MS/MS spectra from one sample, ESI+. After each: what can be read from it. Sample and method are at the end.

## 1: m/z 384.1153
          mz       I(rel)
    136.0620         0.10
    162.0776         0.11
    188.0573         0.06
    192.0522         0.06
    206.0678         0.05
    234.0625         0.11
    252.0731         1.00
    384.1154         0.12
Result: Level 2: S-N6-succinyladenosine | C14H17N5O8 | [M+H]+ | O=C(O)CC(Nc1ncnc2c1ncn2C1OC(CO)C(O)C1O)C(=O)O Stereochemistry is not determined. (Nucleosides, nucleotides, and analogues / Purine nucleosides). It comes off at 0.6 min.
Peaks: m/z 384.1154 C14H18N5O8+ (precursor); m/z 252.0731 C9H10N5O4+ from *n1cnc2c(NC(CC(=O)O)C(=O)O)ncnc21; m/z 234.0625 C9H8N5O3+; m/z 206.0678 C8H8N5O2+; m/z 192.0522 C7H6N5O2+; m/z 188.0573 C8H6N5O+; m/z 162.0776 C7H8N5+; m/z 136.0620 C5H6N5+ protonated adenine

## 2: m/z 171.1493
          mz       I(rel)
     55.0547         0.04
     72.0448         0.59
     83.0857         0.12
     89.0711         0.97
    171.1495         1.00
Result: C9H19N2O+; most likely C9H18N2O as [M+H]+. No structure assigned. Confidence 0.90. It comes off at 0.6 min.
Peaks: m/z 171.1495 C9H19N2O+ (precursor); m/z 89.0711 C3H9N2O+; m/z 83.0857 C6H11+; m/z 72.0448 C3H6NO+; m/z 55.0547 C4H7+
Chance of each structure for C9H18N2O [M+H]+: 3-Cyclohexyl-1,1-dimethylurea, CN(C)C(=O)NC1CCCCC1 (0.28); other (0.72)

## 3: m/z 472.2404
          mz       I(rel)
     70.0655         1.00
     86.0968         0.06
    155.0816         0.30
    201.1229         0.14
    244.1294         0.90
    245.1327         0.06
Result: The ion is C20H34N5O8+. Class: Polypeptides. Confidence 0.95. It comes off at 2.1 min.
Peaks: m/z 244.1294 C10H18N3O4+; m/z 201.1229 C9H17N2O3+; m/z 155.0816 C7H11N2O2+; m/z 86.0968 C5H12N+; m/z 70.0655 C4H8N+

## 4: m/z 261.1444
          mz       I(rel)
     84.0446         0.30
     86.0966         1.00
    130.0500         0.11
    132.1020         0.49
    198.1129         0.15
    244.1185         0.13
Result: [M+H]+ of gamma-Glutamylleucine (C11H20N2O5); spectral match. CC(C)CC(N=C(O)CCC(N)C(=O)O)C(=O)O A positional isomer or stereoisomer could give the same spectrum. Class: Organic acids and derivatives > Carboxylic acids and derivatives. It comes off at 1.0 min.
Peaks: m/z 244.1185 C11H18NO5+; m/z 198.1129 C10H16NO3+; m/z 132.1020 C6H14NO2+; m/z 130.0500 C5H8NO3+; m/z 86.0966 C5H12N+; m/z 84.0446 C4H6NO+

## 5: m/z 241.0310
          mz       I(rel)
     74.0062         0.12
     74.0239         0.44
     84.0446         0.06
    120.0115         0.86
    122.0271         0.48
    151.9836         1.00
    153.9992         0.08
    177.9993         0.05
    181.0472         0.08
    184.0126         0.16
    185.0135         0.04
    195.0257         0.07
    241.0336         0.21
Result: [M+H]+, C6H12N2O4S2, NC(CSSCC(N)C(=O)O)C(=O)O, Cystine [level 2] No standard was run, so an isomer is possible. Compound class: Organic acids and derivatives / Carboxylic acids and derivatives. It comes off at 0.3 min.
Peaks: m/z 241.0336 C6H13N2O4S2+ (precursor); m/z 195.0257 C5H11N2O2S2+; m/z 177.9993 C5H8NO2S2+; m/z 153.9992 C3H8NO2S2+; m/z 151.9836 C3H6NO2S2+; m/z 122.0271 C3H8NO2S+; m/z 120.0115 C3H6NO2S+; m/z 74.0239 C2H4NO2+; m/z 74.0062 C2H4NS+

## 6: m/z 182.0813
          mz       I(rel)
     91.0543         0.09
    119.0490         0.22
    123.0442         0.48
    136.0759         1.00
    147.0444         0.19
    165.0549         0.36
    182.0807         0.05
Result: Tyrosine, C9H11NO3, [M+H]+, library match (level 2). SMILES NC(Cc1ccc(O)cc1)C(=O)O. (Organic acids and derivatives > Carboxylic acids and derivatives). It comes off at 0.6 min.
Peaks: m/z 182.0807 C9H12NO3+ (precursor); m/z 165.0549 C9H9O3+; m/z 147.0444 C9H7O2+; m/z 136.0759 C8H10NO+; m/z 123.0442 C7H7O2+; m/z 119.0490 C8H7O+; m/z 91.0543 C7H7+

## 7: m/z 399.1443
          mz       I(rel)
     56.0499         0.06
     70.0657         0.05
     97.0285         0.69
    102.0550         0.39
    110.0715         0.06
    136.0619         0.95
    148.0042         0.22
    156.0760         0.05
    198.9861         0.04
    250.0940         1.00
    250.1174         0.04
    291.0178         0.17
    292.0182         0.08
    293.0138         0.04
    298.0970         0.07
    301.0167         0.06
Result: Level 3: C15H22N6O5S | [M+H]+ | S-adenosyl-L-methionine or isomer | C[S+](CCC(N)C(=O)[O-])CC1OC(n2cnc3c(N)ncnc32)C(O)C1O. Belongs to 5-deoxyribonucleosides. It comes off at 0.3 min.
Peaks: m/z 298.0970 C11H16N5O3S+; m/z 250.0940 C10H12N5O3+; m/z 136.0619 C5H6N5+; m/z 102.0550 C4H8NO2+; m/z 97.0285 C5H5O2+

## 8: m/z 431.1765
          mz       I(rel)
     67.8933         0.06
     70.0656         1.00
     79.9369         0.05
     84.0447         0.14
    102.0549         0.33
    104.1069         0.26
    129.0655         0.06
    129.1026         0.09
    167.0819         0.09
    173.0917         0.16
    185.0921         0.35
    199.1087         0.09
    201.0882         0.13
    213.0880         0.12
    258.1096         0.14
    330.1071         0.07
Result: C17H27N4O9+; most likely C17H26N4O9 as [M+H]+. No structure assigned. Class: Polypeptides. Confidence 0.92. It comes off at 0.4 min.
Peaks: m/z 258.1096 C10H16N3O5+; m/z 213.0880 C9H13N2O4+; m/z 201.0882 C8H13N2O4+; m/z 199.1087 C9H15N2O3+; m/z 185.0921 C8H13N2O3+; m/z 173.0917 C7H13N2O3+; m/z 167.0819 C8H11N2O2+; m/z 129.1026 C6H13N2O+; m/z 129.0655 C5H9N2O2+; m/z 104.1069 C5H14NO+; m/z 102.0549 C4H8NO2+; m/z 84.0447 C4H6NO+; m/z 70.0656 C4H8N+
Chance of each structure for C17H26N4O9 [M+H]+: CC(NC(=O)C(CCC(=O)O)NC(=O)C(CC(=O)O)NC(=O)C1CCCN1)C(=O)O (in silico) (0.07); Cortagen, CC(N)C(=O)NC(CCC(=O)O)C(=O)NC(CC(=O)O)C(=O)N1CCCC1C(=O)O (0.06); CC(NC(=O)C(CCC(=O)O)NC(=O)C1CCCN1C(=O)C(N)CC(=O)O)C(=O)O (in silico) (0.05); other (0.82)

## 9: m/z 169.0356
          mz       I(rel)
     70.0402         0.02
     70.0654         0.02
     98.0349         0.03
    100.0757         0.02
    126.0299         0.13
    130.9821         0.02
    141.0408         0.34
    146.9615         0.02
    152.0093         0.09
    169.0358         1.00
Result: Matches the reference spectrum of Uric acid. Formula C5H4N4O3, ion [M+H]+, structure O=c1[nH]c(=O)c2[nH]c(=O)[nH]c2[nH]1. Compound class: Organoheterocyclic compounds > Imidazopyrimidines. It comes off at 0.3 min.
Peaks: m/z 169.0358 C5H5N4O3+ (precursor); m/z 141.0408 C4H5N4O2+; m/z 126.0299 C4H4N3O2+; m/z 98.0349 C3H4N3O+

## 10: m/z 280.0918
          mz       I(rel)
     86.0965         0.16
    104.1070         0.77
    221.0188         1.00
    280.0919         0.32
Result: C8H20NO6P, seen as [M+Na]+; assigned to Glycero-3-phosphocholine, C[N+](C)(C)CCOP(=O)([O-])OCC(O)CO. Class: Glycerophospholipids. Confidence 0.98. It comes off at 0.2 min.
Peaks: m/z 280.0919 C8H20NNaO6P+ (precursor); m/z 221.0188 C5H11NaO6P+ from *CCOP(=O)([O-])OCC(O)CO; m/z 104.1070 C5H14NO+ choline; m/z 86.0965 C5H12N+
Chance of each structure for C8H20NO6P [M+Na]+: Glycero-3-phosphocholine, C[N+](C)(C)CCOP(=O)([O-])OCC(O)CO (0.98); other (0.02)

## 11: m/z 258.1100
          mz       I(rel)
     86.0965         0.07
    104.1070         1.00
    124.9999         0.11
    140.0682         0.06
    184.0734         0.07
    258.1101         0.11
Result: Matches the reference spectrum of Glycero-3-phosphocholine. Formula C8H21NO6P, ion [M]+, structure C[N+](C)(C)CCOP(=O)(O)OCC(O)CO. No standard was run, so an isomer is possible. (Lipids and lipid-like molecules > Glycerophospholipids). It comes off at 0.2 min.
Peaks: m/z 258.1101 C8H21NO6P+ (precursor); m/z 184.0734 C5H15NO4P+; m/z 124.9999 C2H6O4P+; m/z 104.1070 C5H14NO+; m/z 86.0965 C5H12N+

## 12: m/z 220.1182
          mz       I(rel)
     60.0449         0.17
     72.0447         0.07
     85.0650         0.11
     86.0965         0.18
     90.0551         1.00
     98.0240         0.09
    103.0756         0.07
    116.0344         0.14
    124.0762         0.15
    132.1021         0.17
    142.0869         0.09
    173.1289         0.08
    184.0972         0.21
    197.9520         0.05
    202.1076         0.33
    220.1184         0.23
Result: Level 2: pantothenic acid | C9H17NO5 | [M+H]+ | C(=O)(NCCC(=O)O)C(O)C(C)(C)CO. Class: Organic oxygen compounds / Organooxygen compounds. It comes off at 0.5 min.
Peaks: m/z 220.1184 C9H18NO5+ (precursor); m/z 202.1076 C9H16NO4+; m/z 184.0972 C9H14NO3+; m/z 142.0869 C7H12NO2+; m/z 124.0762 C7H10NO+; m/z 116.0344 C4H6NO3+ from *C(=O)NCCC(=O)O; m/z 103.0756 C5H11O2+ from *C(O)C(C)(C)CO; m/z 98.0240 C4H4NO2+; m/z 90.0551 C3H8NO2+; m/z 86.0965 C5H12N+; m/z 85.0650 C5H9O+; m/z 72.0447 C3H6NO+

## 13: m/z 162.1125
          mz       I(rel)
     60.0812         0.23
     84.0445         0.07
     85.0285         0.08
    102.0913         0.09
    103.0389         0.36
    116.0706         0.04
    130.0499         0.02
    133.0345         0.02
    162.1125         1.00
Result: The ion is C7H16NO3+. Class: Organonitrogen compounds. Confidence 1.00. It comes off at 0.2 min.
Peaks: m/z 162.1125 C7H16NO3+ (precursor); m/z 116.0706 C5H10NO2+; m/z 103.0389 C4H7O3+; m/z 102.0913 C5H12NO+; m/z 85.0285 C4H5O2+; m/z 84.0445 C4H6NO+; m/z 60.0812 C3H10N+

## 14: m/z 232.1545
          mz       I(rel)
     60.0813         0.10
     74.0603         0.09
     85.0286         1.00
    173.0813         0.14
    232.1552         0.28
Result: Level 3: CAR 4:0 | C11H21NO4 | [M+H]+. It comes off at 0.5 min.
Peaks: m/z 232.1552 C11H22NO4+ (precursor); m/z 173.0813 C8H13O4+; m/z 85.0286 C4H5O2+; m/z 74.0603 C3H8NO+; m/z 60.0813 C3H10N+

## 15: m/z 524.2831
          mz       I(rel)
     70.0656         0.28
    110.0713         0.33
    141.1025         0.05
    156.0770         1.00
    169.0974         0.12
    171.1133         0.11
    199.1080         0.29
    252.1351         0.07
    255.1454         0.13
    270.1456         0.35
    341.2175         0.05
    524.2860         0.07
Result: C23H38N7O7+; most likely C23H37N7O7 as [M+H]+. No structure assigned. Class: Polypeptides. Confidence 0.93. It comes off at 2.4 min.
Peaks: m/z 524.2860 C23H38N7O7+ (precursor); m/z 255.1454 C11H19N4O3+; m/z 252.1351 C12H18N3O3+; m/z 199.1080 C9H15N2O3+; m/z 171.1133 C8H15N2O2+; m/z 169.0974 C8H13N2O2+; m/z 156.0770 C6H10N3O2+; m/z 141.1025 C7H13N2O+; m/z 110.0713 C5H8N3+; m/z 70.0656 C4H8N+
Chance of each structure for C23H37N7O7 [M+H]+: CC(NC(=O)C1CCCN1C(=O)C(N)C(C)O)C(=O)NC(C(=O)NC(Cc1cnc[nH]1)C(=O)O)C(C)C (in silico) (0.18); other (0.82)

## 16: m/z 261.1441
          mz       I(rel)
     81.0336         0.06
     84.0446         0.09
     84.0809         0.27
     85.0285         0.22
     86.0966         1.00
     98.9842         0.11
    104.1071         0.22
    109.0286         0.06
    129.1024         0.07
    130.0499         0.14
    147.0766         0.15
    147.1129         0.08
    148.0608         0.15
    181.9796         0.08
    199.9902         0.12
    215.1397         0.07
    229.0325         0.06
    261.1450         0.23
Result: C11H21N2O5+; most likely C11H20N2O5 as [M+H]+. No structure assigned. Class: Carboxylic acids and derivatives. Confidence 0.84. It comes off at 0.3 min.
Peaks: m/z 261.1450 C11H21N2O5+ (precursor); m/z 215.1397 C10H19N2O3+; m/z 148.0608 C5H10NO4+; m/z 147.1129 C6H15N2O2+; m/z 147.0766 C5H11N2O3+; m/z 130.0499 C5H8NO3+; m/z 129.1024 C6H13N2O+; m/z 109.0286 C6H5O2+; m/z 104.1071 C5H14NO+; m/z 86.0966 C5H12N+; m/z 85.0285 C4H5O2+; m/z 84.0809 C5H10N+; m/z 84.0446 C4H6NO+; m/z 81.0336 C5H5O+

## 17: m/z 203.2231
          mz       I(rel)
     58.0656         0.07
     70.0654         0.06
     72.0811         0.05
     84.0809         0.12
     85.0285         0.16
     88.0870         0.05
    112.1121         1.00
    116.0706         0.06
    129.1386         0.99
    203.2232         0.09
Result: Spermine, C10H26N4, [M+H]+, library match (level 2). SMILES N(CCCN)CCCCNCCCN Stereochemistry is not determined. Belongs to Organic nitrogen compounds > Organonitrogen compounds. It comes off at 0.2 min.
Peaks: m/z 203.2232 C10H27N4+ (precursor); m/z 129.1386 C7H17N2+ from *CCCCNCCCN; m/z 84.0809 C5H10N+; m/z 72.0811 C4H10N+; m/z 70.0654 C4H8N+; m/z 58.0656 C3H8N+

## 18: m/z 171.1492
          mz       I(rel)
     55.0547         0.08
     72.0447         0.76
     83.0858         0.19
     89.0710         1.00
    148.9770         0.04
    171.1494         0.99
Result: C9H19N2O+; most likely C9H18N2O as [M+H]+. No structure assigned. Confidence 0.91. It comes off at 0.0 min.
Peaks: m/z 171.1494 C9H19N2O+ (precursor); m/z 89.0710 C3H9N2O+; m/z 83.0858 C6H11+; m/z 72.0447 C3H6NO+; m/z 55.0547 C4H7+
Chance of each structure for C9H18N2O [M+H]+: 3-Cyclohexyl-1,1-dimethylurea, CN(C)C(=O)NC1CCCCC1 (0.28); other (0.72)

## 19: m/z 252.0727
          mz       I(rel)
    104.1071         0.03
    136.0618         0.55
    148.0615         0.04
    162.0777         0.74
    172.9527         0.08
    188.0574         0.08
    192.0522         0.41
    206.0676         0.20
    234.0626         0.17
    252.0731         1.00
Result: The ion is C9H10N5O4+. Class: Carboxylic acids and derivatives. Confidence 1.00. It comes off at 0.6 min.
Peaks: m/z 252.0731 C9H10N5O4+ (precursor); m/z 234.0626 C9H8N5O3+; m/z 206.0676 C8H8N5O2+; m/z 192.0522 C7H6N5O2+; m/z 188.0574 C8H6N5O+; m/z 162.0777 C7H8N5+; m/z 136.0618 C5H6N5+

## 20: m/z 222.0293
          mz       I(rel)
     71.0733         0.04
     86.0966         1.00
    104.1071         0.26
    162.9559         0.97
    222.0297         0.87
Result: C5H14NO4P, seen as [M+K]+; assigned to Phosphocholine, C[N+](C)(C)CCOP(=O)([O-])O. Confidence 0.92. It comes off at 0.2 min.
Peaks: m/z 222.0297 C5H14KNO4P+ (precursor); m/z 162.9559 C2H5KO4P+; m/z 104.1071 C5H14NO+ choline; m/z 86.0966 C5H12N+
Chance of each structure for C5H14NO4P [M+K]+: Phosphocholine, C[N+](C)(C)CCOP(=O)([O-])O (0.92); other (0.08)

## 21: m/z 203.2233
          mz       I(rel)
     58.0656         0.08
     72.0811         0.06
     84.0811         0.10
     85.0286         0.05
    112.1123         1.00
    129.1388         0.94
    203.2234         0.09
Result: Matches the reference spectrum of Spermine. Formula C10H26N4, ion [M+H]+, structure C(CN)CNCCCCNCCCN. Isomers are not excluded. Class: Organic nitrogen compounds / Organonitrogen compounds. It comes off at 0.7 min.
Peaks: m/z 203.2234 C10H27N4+ (precursor); m/z 129.1388 C7H17N2+ from *CCCCNCCCN; m/z 84.0811 C5H10N+; m/z 72.0811 C4H10N+; m/z 58.0656 C3H8N+

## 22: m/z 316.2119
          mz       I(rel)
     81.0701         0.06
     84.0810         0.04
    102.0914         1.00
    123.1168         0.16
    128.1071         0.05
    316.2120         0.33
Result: C16H30NO5+; most likely C16H29NO5 as [M+H]+. No structure assigned. Class: Fatty Acyls. Confidence 0.90. It comes off at 2.0 min.
Peaks: m/z 316.2120 C16H30NO5+ (precursor); m/z 128.1071 C7H14NO+; m/z 123.1168 C9H15+; m/z 102.0914 C5H12NO+; m/z 84.0810 C5H10N+; m/z 81.0701 C6H9+
Chance of each structure for C16H29NO5 [M+H]+: COC(=O)CCC(=O)OCCN1C(C)(C)CC(O)CC1(C)C (0.11); CC1(C)CC(OC(=O)CCCC(=O)O)CC(C)(C)N1CCO (in silico) (0.03); COC(=O)CCC(=O)OC1CC(C)(C)N(CCO)C(C)(C)C1 (in silico) (0.03); other (0.83)

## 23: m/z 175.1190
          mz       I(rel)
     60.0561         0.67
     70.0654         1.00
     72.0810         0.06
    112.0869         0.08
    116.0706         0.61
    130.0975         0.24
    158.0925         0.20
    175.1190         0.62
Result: Arginine, C6H14N4O2, [M+H]+, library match (level 2). SMILES OC(=O)C(N)CCCNC(=N)N No standard was run, so an isomer is possible. Compound class: Organic acids and derivatives > Carboxylic acids and derivatives. It comes off at 0.2 min.
Peaks: m/z 175.1190 C6H15N4O2+ (precursor); m/z 158.0925 C6H12N3O2+; m/z 130.0975 C5H12N3O+; m/z 116.0706 C5H10NO2+ from *CCCC(N)C(=O)O; m/z 112.0869 C5H10N3+; m/z 72.0810 C4H10N+; m/z 70.0654 C4H8N+

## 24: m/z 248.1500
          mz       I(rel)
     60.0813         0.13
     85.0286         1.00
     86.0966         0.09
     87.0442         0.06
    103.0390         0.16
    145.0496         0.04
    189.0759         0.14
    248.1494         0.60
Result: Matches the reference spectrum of CAR 4:0;O: C11H21NO5, ion [M+H]+. Belongs to acylcarnitine. It comes off at 0.3 min.
Peaks: m/z 248.1494 C11H22NO5+ (precursor); m/z 189.0759 C8H13O5+; m/z 103.0390 C4H7O3+; m/z 85.0286 C4H5O2+; m/z 60.0813 C3H10N+

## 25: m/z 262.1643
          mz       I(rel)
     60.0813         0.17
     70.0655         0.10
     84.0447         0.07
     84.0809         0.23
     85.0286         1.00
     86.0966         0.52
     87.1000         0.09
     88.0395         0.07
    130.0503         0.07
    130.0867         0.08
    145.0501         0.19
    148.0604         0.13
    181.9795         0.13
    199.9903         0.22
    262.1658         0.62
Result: Lipid: CAR 5:0;O (C12H23NO5, [M+H]+). Only the carbons, unsaturation and extra oxygens of the chain are known. It comes off at 0.4 min.
Peaks: m/z 262.1658 C12H24NO5+ (precursor); m/z 148.0604 C5H10NO4+; m/z 145.0501 C6H9O4+; m/z 130.0867 C6H12NO2+; m/z 130.0503 C5H8NO3+; m/z 88.0395 C3H6NO2+; m/z 86.0966 C5H12N+; m/z 85.0286 C4H5O2+; m/z 84.0809 C5H10N+; m/z 84.0447 C4H6NO+; m/z 70.0655 C4H8N+; m/z 60.0813 C3H10N+

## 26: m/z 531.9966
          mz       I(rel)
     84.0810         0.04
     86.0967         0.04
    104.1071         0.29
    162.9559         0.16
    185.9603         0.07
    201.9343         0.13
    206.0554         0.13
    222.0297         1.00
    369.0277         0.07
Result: Unknown. It comes off at 0.3 min.

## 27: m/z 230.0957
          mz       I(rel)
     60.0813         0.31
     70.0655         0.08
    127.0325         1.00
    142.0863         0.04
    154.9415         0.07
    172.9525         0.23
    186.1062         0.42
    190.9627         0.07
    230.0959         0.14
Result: Tentative: Ergothioneine (C9H15N3O2S, [M+H]+), C[N+](C)(C)C(Cc1c[nH]c(=S)[nH]1)C(=O)[O-], or a close isomer. Belongs to Carboxylic acids and derivatives. It comes off at 0.3 min.
Peaks: m/z 230.0959 C9H16N3O2S+ (precursor); m/z 186.1062 C8H16N3S+; m/z 127.0325 C5H7N2S+; m/z 60.0813 C3H10N+

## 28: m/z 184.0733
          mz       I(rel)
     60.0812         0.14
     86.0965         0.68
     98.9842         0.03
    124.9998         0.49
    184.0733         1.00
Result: The ion is C5H15NO4P+. Confidence 1.00. It comes off at 0.2 min.
Peaks: m/z 184.0733 C5H15NO4P+ (precursor); m/z 124.9998 C2H6O4P+; m/z 98.9842 H4O4P+; m/z 86.0965 C5H12N+; m/z 60.0812 C3H10N+

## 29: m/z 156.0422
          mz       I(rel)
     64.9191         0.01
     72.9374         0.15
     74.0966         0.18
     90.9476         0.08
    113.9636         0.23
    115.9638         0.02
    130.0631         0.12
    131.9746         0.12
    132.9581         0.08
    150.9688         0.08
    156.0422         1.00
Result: No annotation. It comes off at 2.1 min.

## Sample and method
Organism: Mus musculus
Instrument: Q Exactive
Method: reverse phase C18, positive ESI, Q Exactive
Material: ileum
Extract: methanol-water (1:1)
Title: ABX 3D Mouse Plates 1-16
